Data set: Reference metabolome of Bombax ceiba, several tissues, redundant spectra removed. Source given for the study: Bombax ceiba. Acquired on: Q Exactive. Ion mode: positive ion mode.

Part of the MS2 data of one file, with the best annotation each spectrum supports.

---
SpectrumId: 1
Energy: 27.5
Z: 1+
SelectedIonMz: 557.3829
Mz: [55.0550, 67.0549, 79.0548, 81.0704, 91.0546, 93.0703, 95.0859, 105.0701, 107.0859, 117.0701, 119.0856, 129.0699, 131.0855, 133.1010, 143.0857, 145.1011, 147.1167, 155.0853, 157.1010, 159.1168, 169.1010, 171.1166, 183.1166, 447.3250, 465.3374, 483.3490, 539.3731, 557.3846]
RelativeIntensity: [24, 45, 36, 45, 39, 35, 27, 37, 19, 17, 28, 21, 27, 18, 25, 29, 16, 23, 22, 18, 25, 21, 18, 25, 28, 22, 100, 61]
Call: The ion is C34H53O6+. Estimated probability 1.00.
Annotated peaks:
55.0550 C4H7+
67.0549 C5H7+
79.0548 C6H7+
81.0704 C6H9+
91.0546 C7H7+
93.0703 C7H9+
95.0859 C7H11+
105.0701 C8H9+
107.0859 C8H11+
117.0701 C9H9+
119.0856 C9H11+
129.0699 C10H9+
131.0855 C10H11+
133.1010 C10H13+
143.0857 C11H11+
145.1011 C11H13+
147.1167 C11H15+
155.0853 C12H11+
157.1010 C12H13+
159.1168 C12H15+
169.1010 C13H13+
171.1166 C13H15+
183.1166 C14H15+
447.3250 C31H43O2+ (loss of C3H10O4)
465.3374 C31H45O3+ (loss of C3H8O3)
483.3490 C31H47O4+ (loss of C3H6O2)
539.3731 C34H51O5+ (loss of H2O)
557.3846 C34H53O6+ precursor

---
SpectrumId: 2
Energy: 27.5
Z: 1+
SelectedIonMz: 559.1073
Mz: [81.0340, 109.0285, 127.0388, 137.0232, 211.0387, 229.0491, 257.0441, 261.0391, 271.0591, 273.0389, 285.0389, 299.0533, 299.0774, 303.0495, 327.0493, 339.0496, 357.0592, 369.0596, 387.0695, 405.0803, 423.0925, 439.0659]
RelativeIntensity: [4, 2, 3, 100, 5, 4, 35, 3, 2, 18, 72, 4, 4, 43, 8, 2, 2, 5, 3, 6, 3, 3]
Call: C26H23O14+; most likely C26H22O14 as [M+H]+. No structure assigned. Estimated probability 0.99.
Annotated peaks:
81.0340 C5H5O+
137.0232 C7H5O3+
211.0387 C13H7O3+
257.0441 C14H9O5+
273.0389 C14H9O6+
285.0389 C15H9O6+
303.0495 C15H11O7+

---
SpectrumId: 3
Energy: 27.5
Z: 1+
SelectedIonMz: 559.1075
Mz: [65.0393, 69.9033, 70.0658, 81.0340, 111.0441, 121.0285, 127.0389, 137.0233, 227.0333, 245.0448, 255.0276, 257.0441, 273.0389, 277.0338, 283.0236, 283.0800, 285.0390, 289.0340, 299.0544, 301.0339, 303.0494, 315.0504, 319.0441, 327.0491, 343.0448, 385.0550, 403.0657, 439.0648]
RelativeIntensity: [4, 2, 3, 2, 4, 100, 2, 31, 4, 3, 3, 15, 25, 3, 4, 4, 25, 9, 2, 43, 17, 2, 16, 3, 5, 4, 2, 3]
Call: C26H23O14+; most likely C26H22O14 as [M+H]+. No structure assigned. Estimated probability 0.99.
Possible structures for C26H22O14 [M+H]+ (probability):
O=C(OC1C(c2c(O)cc3oc4cc(O)c(O)c(O)c4c(=O)c3c2O)OC(CO)C(O)C1O)c1ccc(O)cc1 (in silico) (0.09)
O=C(OC1C(c2c(O)cc3oc4c(O)c(O)c(O)cc4c(=O)c3c2O)OC(CO)C(O)C1O)c1ccc(O)cc1 (in silico) (0.07)
O=C(Oc1c(O)cc2oc3c(C4OC(CO)C(O)C(O)C4O)c(O)cc(O)c3c(=O)c2c1O)c1ccc(O)cc1 (0.03)
none of these (0.81)
Annotated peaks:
111.0441 C6H7O2+
121.0285 C7H5O2+
137.0233 C7H5O3+
257.0441 C14H9O5+
273.0389 C14H9O6+
285.0390 C15H9O6+
289.0340 C14H9O7+
301.0339 C15H9O7+
303.0494 C15H11O7+
343.0448 C17H11O8+

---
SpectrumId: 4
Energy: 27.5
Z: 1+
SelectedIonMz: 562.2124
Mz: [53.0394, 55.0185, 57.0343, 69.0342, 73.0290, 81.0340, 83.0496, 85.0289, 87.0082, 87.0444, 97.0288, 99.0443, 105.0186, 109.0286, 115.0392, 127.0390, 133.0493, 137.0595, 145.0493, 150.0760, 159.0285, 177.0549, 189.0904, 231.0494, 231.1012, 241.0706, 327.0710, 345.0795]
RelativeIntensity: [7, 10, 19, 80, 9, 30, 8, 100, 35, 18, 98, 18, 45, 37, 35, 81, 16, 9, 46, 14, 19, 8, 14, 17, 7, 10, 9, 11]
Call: C24H36NO14+; most likely C24H32O14 as [M+NH4]+. No structure assigned. Estimated probability 0.99.
Annotated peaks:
53.0394 C4H5+
55.0185 C3H3O+
57.0343 C3H5O+
69.0342 C4H5O+
73.0290 C3H5O2+
81.0340 C5H5O+
83.0496 C5H7O+
85.0289 C4H5O2+
87.0082 C3H3O3+
87.0444 C4H7O2+
97.0288 C5H5O2+
99.0443 C5H7O2+
105.0186 C3H5O4+
109.0286 C6H5O2+
115.0392 C5H7O3+
127.0390 C6H7O3+
133.0493 C5H9O4+
137.0595 C8H9O2+
145.0493 C6H9O4+
150.0760 C5H12NO4+
159.0285 C6H7O5+
177.0549 C10H9O3+
189.0904 C12H13O2+
231.0494 C9H11O7+
231.1012 C14H15O3+
241.0706 C11H13O6+
327.0710 C14H15O9+

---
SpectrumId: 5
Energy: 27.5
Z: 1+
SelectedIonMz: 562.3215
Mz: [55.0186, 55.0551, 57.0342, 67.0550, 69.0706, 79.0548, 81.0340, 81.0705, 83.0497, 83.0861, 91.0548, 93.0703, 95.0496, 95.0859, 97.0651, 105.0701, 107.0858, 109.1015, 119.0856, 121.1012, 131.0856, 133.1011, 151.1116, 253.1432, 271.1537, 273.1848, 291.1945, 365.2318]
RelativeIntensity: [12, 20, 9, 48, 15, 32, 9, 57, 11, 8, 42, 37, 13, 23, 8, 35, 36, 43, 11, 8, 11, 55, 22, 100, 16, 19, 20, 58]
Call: C27H48NO11+; most likely C27H44O11 as [M+NH4]+. No structure assigned. Estimated probability 0.99.
Annotated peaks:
55.0186 C3H3O+
55.0551 C4H7+
57.0342 C3H5O+
67.0550 C5H7+
69.0706 C5H9+
79.0548 C6H7+
81.0340 C5H5O+
81.0705 C6H9+
83.0497 C5H7O+
83.0861 C6H11+
91.0548 C7H7+
93.0703 C7H9+
95.0496 C6H7O+
95.0859 C7H11+
97.0651 C6H9O+
105.0701 C8H9+
107.0858 C8H11+
109.1015 C8H13+
119.0856 C9H11+
121.1012 C9H13+
131.0856 C10H11+
133.1011 C10H13+
151.1116 C10H15O+
253.1432 C14H21O4+
271.1537 C14H23O5+
273.1848 C18H25O2+
365.2318 C21H33O5+ (loss of C6H15NO6)

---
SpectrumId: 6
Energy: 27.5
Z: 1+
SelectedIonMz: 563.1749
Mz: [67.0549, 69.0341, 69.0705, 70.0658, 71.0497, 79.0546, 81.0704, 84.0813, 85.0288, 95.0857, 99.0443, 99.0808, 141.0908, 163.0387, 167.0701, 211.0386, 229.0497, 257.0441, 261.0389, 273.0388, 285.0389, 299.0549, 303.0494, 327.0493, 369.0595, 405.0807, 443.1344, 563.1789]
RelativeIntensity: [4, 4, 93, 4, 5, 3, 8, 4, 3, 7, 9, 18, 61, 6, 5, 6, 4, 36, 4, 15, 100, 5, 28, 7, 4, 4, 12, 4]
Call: C27H31O13+; most likely C27H30O13 as [M+H]+. No structure assigned. Estimated probability 0.94.
Annotated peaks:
69.0341 C4H5O+
69.0705 C5H9+
71.0497 C4H7O+
81.0704 C6H9+
95.0857 C7H11+
99.0443 C5H7O2+
99.0808 C6H11O+
141.0908 C8H13O2+
163.0387 C9H7O3+
167.0701 C9H11O3+
211.0386 C13H7O3+
257.0441 C14H9O5+
273.0388 C14H9O6+
285.0389 C15H9O6+
299.0549 C16H11O6+
303.0494 C15H11O7+
327.0493 C17H11O7+
443.1344 C23H23O9+ (loss of C4H8O4)
563.1789 C27H31O13+ precursor

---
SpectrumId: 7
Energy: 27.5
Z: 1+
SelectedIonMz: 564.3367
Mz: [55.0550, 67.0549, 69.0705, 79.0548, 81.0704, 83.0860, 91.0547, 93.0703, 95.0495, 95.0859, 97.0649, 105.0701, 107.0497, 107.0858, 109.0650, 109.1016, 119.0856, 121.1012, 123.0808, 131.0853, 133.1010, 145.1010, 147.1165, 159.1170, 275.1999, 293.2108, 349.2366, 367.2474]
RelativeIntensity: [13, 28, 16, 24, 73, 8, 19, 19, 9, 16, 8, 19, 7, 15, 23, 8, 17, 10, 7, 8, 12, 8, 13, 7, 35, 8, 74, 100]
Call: C27H50NO11+; most likely C27H46O11 as [M+NH4]+. No structure assigned. Estimated probability 0.96.
Annotated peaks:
55.0550 C4H7+
67.0549 C5H7+
69.0705 C5H9+
79.0548 C6H7+
81.0704 C6H9+
83.0860 C6H11+
91.0547 C7H7+
93.0703 C7H9+
95.0495 C6H7O+
95.0859 C7H11+
97.0649 C6H9O+
105.0701 C8H9+
107.0497 C7H7O+
107.0858 C8H11+
109.0650 C7H9O+
109.1016 C8H13+
119.0856 C9H11+
121.1012 C9H13+
123.0808 C8H11O+
131.0853 C10H11+
133.1010 C10H13+
145.1010 C11H13+
147.1165 C11H15+
159.1170 C12H15+
293.2108 C18H29O3+
367.2474 C21H35O5+ (loss of C6H15NO6)

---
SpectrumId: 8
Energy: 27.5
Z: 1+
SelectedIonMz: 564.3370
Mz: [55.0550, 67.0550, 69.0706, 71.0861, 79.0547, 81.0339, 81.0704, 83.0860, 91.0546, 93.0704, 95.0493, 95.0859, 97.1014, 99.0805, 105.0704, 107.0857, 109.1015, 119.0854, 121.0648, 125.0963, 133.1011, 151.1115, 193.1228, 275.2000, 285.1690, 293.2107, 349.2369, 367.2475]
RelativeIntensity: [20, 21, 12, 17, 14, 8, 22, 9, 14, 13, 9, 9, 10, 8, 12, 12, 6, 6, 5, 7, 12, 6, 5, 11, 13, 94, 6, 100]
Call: C27H50NO11+; most likely C27H46O11 as [M+NH4]+. No structure assigned. Estimated probability 0.97.
Annotated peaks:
55.0550 C4H7+
67.0550 C5H7+
69.0706 C5H9+
71.0861 C5H11+
79.0547 C6H7+
81.0339 C5H5O+
81.0704 C6H9+
83.0860 C6H11+
91.0546 C7H7+
93.0704 C7H9+
95.0493 C6H7O+
95.0859 C7H11+
97.1014 C7H13+
99.0805 C6H11O+
105.0704 C8H9+
107.0857 C8H11+
109.1015 C8H13+
119.0854 C9H11+
121.0648 C8H9O+
125.0963 C8H13O+
133.1011 C10H13+
151.1115 C10H15O+
193.1228 C12H17O2+
275.2000 C18H27O2+
293.2107 C18H29O3+
367.2475 C21H35O5+ (loss of C6H15NO6)

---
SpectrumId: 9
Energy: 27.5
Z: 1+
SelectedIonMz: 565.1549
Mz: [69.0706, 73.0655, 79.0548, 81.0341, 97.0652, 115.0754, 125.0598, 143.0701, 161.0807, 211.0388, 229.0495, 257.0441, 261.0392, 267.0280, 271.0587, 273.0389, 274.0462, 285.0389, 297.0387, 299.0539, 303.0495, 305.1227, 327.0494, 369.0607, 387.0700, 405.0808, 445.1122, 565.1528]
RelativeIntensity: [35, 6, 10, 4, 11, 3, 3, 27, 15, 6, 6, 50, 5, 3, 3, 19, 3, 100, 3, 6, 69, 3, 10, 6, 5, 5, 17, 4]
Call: C26H29O14+; most likely C26H28O14 as [M+H]+. No structure assigned. Estimated probability 0.74.
Annotated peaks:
69.0706 C5H9+
73.0655 C4H9O+
79.0548 C6H7+
97.0652 C6H9O+
143.0701 C7H11O3+
161.0807 C7H13O4+
211.0388 C13H7O3+
229.0495 C13H9O4+
257.0441 C14H9O5+
261.0392 C13H9O6+
273.0389 C14H9O6+
285.0389 C15H9O6+
303.0495 C15H11O7+
327.0494 C17H11O7+
369.0607 C19H13O8+ (loss of C7H16O6)
445.1122 C22H21O10+ (loss of C4H8O4)
565.1528 C26H29O14+ precursor

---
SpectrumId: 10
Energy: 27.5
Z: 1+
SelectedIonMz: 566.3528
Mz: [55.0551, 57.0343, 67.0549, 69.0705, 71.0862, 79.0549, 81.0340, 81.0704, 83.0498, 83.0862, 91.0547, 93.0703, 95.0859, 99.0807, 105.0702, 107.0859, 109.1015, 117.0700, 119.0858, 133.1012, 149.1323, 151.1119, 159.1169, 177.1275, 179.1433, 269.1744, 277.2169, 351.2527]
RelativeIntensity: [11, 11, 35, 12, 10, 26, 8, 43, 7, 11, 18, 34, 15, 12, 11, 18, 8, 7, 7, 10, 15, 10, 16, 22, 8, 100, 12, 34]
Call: C27H52NO11+; most likely C27H48O11 as [M+NH4]+. No structure assigned. Estimated probability 0.96.
Annotated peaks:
55.0551 C4H7+
57.0343 C3H5O+
67.0549 C5H7+
69.0705 C5H9+
71.0862 C5H11+
79.0549 C6H7+
81.0340 C5H5O+
81.0704 C6H9+
83.0498 C5H7O+
83.0862 C6H11+
91.0547 C7H7+
93.0703 C7H9+
95.0859 C7H11+
99.0807 C6H11O+
105.0702 C8H9+
107.0859 C8H11+
109.1015 C8H13+
117.0700 C9H9+
119.0858 C9H11+
133.1012 C10H13+
149.1323 C11H17+
151.1119 C10H15O+
159.1169 C12H15+
177.1275 C12H17O+
179.1433 C12H19O+
269.1744 C15H25O4+
277.2169 C18H29O2+

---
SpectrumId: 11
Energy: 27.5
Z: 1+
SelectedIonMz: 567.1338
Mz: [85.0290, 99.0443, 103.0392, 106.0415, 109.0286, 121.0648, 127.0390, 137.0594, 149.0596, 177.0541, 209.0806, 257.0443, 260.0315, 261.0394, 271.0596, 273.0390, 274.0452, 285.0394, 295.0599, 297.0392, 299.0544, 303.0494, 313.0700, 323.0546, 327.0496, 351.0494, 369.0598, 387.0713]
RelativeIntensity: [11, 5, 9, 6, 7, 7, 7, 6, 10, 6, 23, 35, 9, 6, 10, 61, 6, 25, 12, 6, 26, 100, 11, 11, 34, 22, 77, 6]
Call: C25H27O15+; most likely C25H26O15 as [M+H]+. No structure assigned. Estimated probability 0.99.
Possible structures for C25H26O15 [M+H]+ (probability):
CC(O)(CC(=O)O)CC(=O)OCC1OC(c2c(O)cc3oc4cc(O)c(O)cc4c(=O)c3c2O)C(O)C(O)C1O (in silico) (0.21)
none of these (0.79)
Annotated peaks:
85.0290 C4H5O2+
99.0443 C5H7O2+
103.0392 C4H7O3+
109.0286 C6H5O2+
121.0648 C8H9O+
127.0390 C6H7O3+
137.0594 C8H9O2+
149.0596 C9H9O2+
177.0541 C10H9O3+
209.0806 C11H13O4+
257.0443 C14H9O5+
261.0394 C13H9O6+
271.0596 C15H11O5+
273.0390 C14H9O6+
285.0394 C15H9O6+
295.0599 C17H11O5+
297.0392 C16H9O6+
299.0544 C16H11O6+
303.0494 C15H11O7+
323.0546 C18H11O6+
327.0496 C17H11O7+
387.0713 C19H15O9+ (loss of C6H12O6)

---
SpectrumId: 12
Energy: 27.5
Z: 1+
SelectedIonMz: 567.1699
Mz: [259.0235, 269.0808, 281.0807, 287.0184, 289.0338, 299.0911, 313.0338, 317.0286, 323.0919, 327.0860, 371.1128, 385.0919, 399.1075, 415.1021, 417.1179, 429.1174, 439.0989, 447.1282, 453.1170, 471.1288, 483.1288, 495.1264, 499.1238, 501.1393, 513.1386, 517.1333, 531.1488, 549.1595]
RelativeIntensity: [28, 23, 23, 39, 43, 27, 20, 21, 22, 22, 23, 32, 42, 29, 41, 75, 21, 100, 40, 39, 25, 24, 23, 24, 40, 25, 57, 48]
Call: The ion is C26H31O14+. Estimated probability 1.00.
Annotated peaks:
259.0235 C13H7O6+
269.0808 C16H13O4+
281.0807 C17H13O4+
289.0338 C14H9O7+
299.0911 C17H15O5+
313.0338 C16H9O7+
317.0286 C15H9O8+
323.0919 C19H15O5+
327.0860 C18H15O6+
371.1128 C20H19O7+ (loss of C6H12O7)
385.0919 C20H17O8+ (loss of C6H14O6)
399.1075 C21H19O8+ (loss of C5H12O6)
415.1021 C21H19O9+ (loss of C5H12O5)
417.1179 C21H21O9+ (loss of C5H10O5)
429.1174 C22H21O9+ (loss of C4H10O5)
447.1282 C22H23O10+ (loss of C4H8O4)
471.1288 C24H23O10+ (loss of C2H8O4)
483.1288 C25H23O10+ (loss of CH8O4)
499.1238 C25H23O11+ (loss of CH8O3)
501.1393 C25H25O11+ (loss of CH6O3)
513.1386 C26H25O11+ (loss of 3 H2O)
517.1333 C25H25O12+ (loss of CH6O2)
531.1488 C26H27O12+ (loss of 2 H2O)
549.1595 C26H29O13+ (loss of H2O)

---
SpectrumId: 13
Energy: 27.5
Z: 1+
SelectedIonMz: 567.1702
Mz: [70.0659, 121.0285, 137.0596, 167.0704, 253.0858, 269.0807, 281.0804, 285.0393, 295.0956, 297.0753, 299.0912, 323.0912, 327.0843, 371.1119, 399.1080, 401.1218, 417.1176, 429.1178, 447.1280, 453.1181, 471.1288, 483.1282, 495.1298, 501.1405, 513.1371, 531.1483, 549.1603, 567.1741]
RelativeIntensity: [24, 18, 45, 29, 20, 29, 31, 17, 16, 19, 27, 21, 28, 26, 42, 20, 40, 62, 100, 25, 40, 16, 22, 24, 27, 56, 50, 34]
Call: Level 4: C26H21F3N8O4 | [M+H]+.
Annotated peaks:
70.0659 C4H8N+
121.0285 C7H5O2+
137.0596 C8H9O2+
167.0704 C9H11O3+
297.0753 C10H10FN6O4+
299.0912 C10H12FN6O4+
323.0912 C12H12FN6O4+
453.1181 C23H16F3N4O3+ (loss of C3H6N4O)
495.1298 C26H14F3N8+ (loss of H8O4)
501.1405 C25H16F3N8O+ (loss of CH6O3)
531.1483 C26H19F2N7O4+•
549.1603 C26H20F3N8O3+ (loss of H2O)
567.1741 C26H22F3N8O4+ precursor

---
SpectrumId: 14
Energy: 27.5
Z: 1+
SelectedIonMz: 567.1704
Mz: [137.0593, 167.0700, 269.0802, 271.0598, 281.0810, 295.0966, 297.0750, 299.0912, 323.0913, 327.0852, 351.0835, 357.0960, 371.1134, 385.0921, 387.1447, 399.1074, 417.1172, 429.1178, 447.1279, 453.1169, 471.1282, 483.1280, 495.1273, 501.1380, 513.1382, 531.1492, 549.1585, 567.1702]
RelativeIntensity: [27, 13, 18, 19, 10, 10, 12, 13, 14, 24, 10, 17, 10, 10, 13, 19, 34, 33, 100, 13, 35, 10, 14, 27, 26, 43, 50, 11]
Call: C26H31O14+; most likely C26H30O14 as [M+H]+. No structure assigned. Estimated probability 0.96.
Annotated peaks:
137.0593 C8H9O2+
167.0700 C9H11O3+
271.0598 C15H11O5+
281.0810 C17H13O4+
295.0966 C18H15O4+
299.0912 C17H15O5+
323.0913 C19H15O5+
371.1134 C20H19O7+ (loss of C6H12O7)
385.0921 C20H17O8+ (loss of C6H14O6)
387.1447 C21H23O7+ (loss of C5H8O7)
399.1074 C21H19O8+ (loss of C5H12O6)
429.1178 C22H21O9+ (loss of C4H10O5)
447.1279 C22H23O10+ (loss of C4H8O4)
471.1282 C24H23O10+ (loss of C2H8O4)
483.1280 C25H23O10+ (loss of CH8O4)
513.1382 C26H25O11+ (loss of 3 H2O)
531.1492 C26H27O12+ (loss of 2 H2O)
567.1702 C26H31O14+ precursor

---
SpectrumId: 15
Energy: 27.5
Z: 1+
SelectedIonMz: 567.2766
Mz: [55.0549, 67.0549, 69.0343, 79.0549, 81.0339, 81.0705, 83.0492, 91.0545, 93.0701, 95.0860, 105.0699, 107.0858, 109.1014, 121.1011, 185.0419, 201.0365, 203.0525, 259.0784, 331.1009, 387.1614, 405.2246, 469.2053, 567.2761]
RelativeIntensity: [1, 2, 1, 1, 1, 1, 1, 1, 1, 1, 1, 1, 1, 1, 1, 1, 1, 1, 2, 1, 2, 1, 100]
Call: C27H44NaO11+; most likely C27H44O11 as [M+Na]+. No structure assigned. Estimated probability 0.93.
Possible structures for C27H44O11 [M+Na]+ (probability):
C=CC(=C)CCC=C(C)CCC=C(C)COC1OC(CO)C(OC2OC(CO)C(O)C(O)C2O)C(O)C1O (0.13)
none of these (0.87)
Annotated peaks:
55.0549 C4H7+
67.0549 C5H7+
69.0343 C4H5O+
79.0549 C6H7+
81.0339 C5H5O+
81.0705 C6H9+
83.0492 C5H7O+
91.0545 C7H7+
93.0701 C7H9+
95.0860 C7H11+
105.0699 C8H9+
107.0858 C8H11+
109.1014 C8H13+
121.1011 C9H13+
185.0419 C6H10NaO5+
201.0365 C6H10NaO6+
203.0525 C6H12NaO6+
259.0784 C9H16NaO7+
331.1009 C12H20NaO9+
405.2246 C21H34NaO6+ (loss of C6H10O5)
469.2053 C21H34NaO10+ (loss of C6H10O)
567.2761 C27H44NaO11+ precursor

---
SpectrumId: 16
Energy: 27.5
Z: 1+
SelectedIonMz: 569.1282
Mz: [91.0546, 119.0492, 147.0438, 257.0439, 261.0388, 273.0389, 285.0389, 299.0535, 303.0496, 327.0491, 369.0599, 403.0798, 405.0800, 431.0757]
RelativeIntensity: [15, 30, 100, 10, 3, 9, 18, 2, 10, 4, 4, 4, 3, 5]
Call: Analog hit: Orientin-2''-O-p-trans-coumarate | O=C(C=Cc1ccc(O)cc1)OC1C(c2c(O)cc(O)c3c(=O)cc(-c4ccc(O)c(O)c4)oc23)OC(CO)C(O)C1O | [M+H]+ | delta -26.0157 | -C2H2. 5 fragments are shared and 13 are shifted. Formula C28H24O13, [M+H]+. Most simply C2H2 fewer, position undetermined. Treat the relationship as a lead only.
Annotated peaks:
91.0546 C7H7+
119.0492 C8H7O+
147.0438 C9H7O2+
257.0439 C14H9O5+
261.0388 C13H9O6+
273.0389 C14H9O6+
285.0389 C15H9O6+
303.0496 C15H11O7+
369.0599 C19H13O8+

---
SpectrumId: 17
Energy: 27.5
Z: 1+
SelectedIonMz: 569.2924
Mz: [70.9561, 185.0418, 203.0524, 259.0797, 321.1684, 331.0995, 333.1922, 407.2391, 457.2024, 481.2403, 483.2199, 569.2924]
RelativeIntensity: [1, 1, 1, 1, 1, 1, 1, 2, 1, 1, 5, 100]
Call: C27H46NaO11+; most likely C27H46O11 as [M+Na]+. No structure assigned. Estimated probability 0.98.
Annotated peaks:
185.0418 C6H10NaO5+
203.0524 C6H12NaO6+
259.0797 C9H16NaO7+
321.1684 C16H26NaO5+
331.0995 C12H20NaO9+
333.1922 C16H29O7+
481.2403 C23H38NaO9+ (loss of C4H8O2)
483.2199 C22H36NaO10+ (loss of C5H10O)
569.2924 C27H46NaO11+ precursor

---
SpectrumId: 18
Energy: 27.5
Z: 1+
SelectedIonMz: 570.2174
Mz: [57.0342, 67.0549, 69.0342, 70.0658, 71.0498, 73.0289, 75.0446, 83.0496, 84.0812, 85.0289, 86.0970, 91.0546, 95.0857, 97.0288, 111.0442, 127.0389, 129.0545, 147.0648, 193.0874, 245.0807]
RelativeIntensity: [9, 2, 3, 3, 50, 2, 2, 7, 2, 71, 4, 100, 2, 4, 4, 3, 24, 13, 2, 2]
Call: C26H36NO13+; most likely C26H32O13 as [M+NH4]+. No structure assigned. Estimated probability 0.99.
Possible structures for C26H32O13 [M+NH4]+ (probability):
benzyl 2-neohesperidosyloxy-6-hydroxybenzoate, CC1OC(OC2C(Oc3cccc(O)c3C(=O)OCc3ccccc3)OC(CO)C(O)C2O)C(O)C(O)C1O (0.07)
CC1OC(OCC2OC(Oc3ccc(C(=O)OCc4ccccc4)c(O)c3)C(O)C(O)C2O)C(O)C(O)C1O (in silico) (0.04)
CC1OC(OC2C(O)C(CO)OC(Oc3cccc(O)c3C(=O)OCc3ccccc3)C2O)C(O)C(O)C1O (0.03)
CC1OC(OCC2OC(Oc3ccc(O)cc3C(=O)OCc3ccccc3)C(O)C(O)C2O)C(O)C(O)C1O (in silico) (0.03)
none of these (0.83)
Annotated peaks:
57.0342 C3H5O+
71.0498 C4H7O+
83.0496 C5H7O+
85.0289 C4H5O2+
91.0546 C7H7+
97.0288 C5H5O2+
129.0545 C6H9O3+
147.0648 C6H11O4+

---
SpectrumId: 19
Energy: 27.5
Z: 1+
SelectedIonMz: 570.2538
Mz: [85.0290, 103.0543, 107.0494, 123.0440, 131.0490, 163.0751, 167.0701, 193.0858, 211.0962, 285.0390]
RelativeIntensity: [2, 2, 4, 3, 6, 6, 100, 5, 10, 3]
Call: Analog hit: Hirsutanonol5-O-glucoside | O=C(CCc1ccc(O)c(O)c1)CC(CCc1ccc(O)c(O)c1)OC1OC(CO)C(O)C(O)C1O | [M+NH4]+ | delta +44.0262 | +C2H4O. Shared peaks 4, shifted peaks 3. So [M+NH4]+ of C27H36O12. The link is tentative.
Annotated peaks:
85.0290 C4H5O2+
103.0543 C8H7+
123.0440 C7H7O2+
131.0490 C9H7O+
163.0751 C10H11O2+
167.0701 C9H11O3+
193.0858 C11H13O3+

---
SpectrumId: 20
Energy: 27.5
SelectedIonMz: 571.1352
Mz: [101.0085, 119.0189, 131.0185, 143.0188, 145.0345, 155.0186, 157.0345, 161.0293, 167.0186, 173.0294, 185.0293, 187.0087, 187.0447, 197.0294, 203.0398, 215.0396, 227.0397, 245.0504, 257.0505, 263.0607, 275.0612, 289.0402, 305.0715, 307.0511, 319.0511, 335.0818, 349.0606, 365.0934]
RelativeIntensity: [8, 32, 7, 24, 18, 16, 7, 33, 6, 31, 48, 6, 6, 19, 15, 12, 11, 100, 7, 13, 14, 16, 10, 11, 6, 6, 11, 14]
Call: No annotation.

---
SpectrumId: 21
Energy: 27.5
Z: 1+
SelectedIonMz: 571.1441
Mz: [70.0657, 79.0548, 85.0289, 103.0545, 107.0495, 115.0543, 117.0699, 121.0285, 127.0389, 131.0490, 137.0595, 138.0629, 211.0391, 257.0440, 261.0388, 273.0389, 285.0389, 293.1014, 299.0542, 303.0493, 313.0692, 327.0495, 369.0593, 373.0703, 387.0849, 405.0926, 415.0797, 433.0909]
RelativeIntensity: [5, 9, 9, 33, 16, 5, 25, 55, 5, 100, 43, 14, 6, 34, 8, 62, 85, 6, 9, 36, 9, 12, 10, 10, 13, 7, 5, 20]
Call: C28H27O13+; most likely C28H26O13 as [M+H]+. No structure assigned. Likely class: Benzopyrans. Estimated probability 1.00.
Annotated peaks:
79.0548 C6H7+
85.0289 C4H5O2+
103.0545 C8H7+
107.0495 C7H7O+
115.0543 C9H7+
117.0699 C9H9+
121.0285 C7H5O2+
127.0389 C6H7O3+
131.0490 C9H7O+
137.0595 C8H9O2+
211.0391 C13H7O3+
257.0440 C14H9O5+
261.0388 C13H9O6+
273.0389 C14H9O6+
285.0389 C15H9O6+
293.1014 C15H17O6+
327.0495 C17H11O7+
373.0703 C22H13O6+ (loss of C6H14O7)

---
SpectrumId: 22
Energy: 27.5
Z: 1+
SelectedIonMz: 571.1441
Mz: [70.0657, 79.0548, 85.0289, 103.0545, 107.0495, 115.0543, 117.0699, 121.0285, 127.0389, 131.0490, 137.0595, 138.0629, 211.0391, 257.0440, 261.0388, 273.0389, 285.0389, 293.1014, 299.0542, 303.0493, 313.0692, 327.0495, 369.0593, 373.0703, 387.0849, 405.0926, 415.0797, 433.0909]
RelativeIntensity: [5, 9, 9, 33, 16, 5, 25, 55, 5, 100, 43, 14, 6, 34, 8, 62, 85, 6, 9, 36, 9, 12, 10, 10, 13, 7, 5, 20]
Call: C28H27O13+; most likely C28H26O13 as [M+H]+. No structure assigned. Estimated probability 1.00.
Annotated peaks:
79.0548 C6H7+
85.0289 C4H5O2+
103.0545 C8H7+
107.0495 C7H7O+
115.0543 C9H7+
117.0699 C9H9+
121.0285 C7H5O2+
127.0389 C6H7O3+
131.0490 C9H7O+
137.0595 C8H9O2+
211.0391 C13H7O3+
257.0440 C14H9O5+
261.0388 C13H9O6+
273.0389 C14H9O6+
285.0389 C15H9O6+
293.1014 C15H17O6+
327.0495 C17H11O7+
373.0703 C22H13O6+ (loss of C6H14O7)
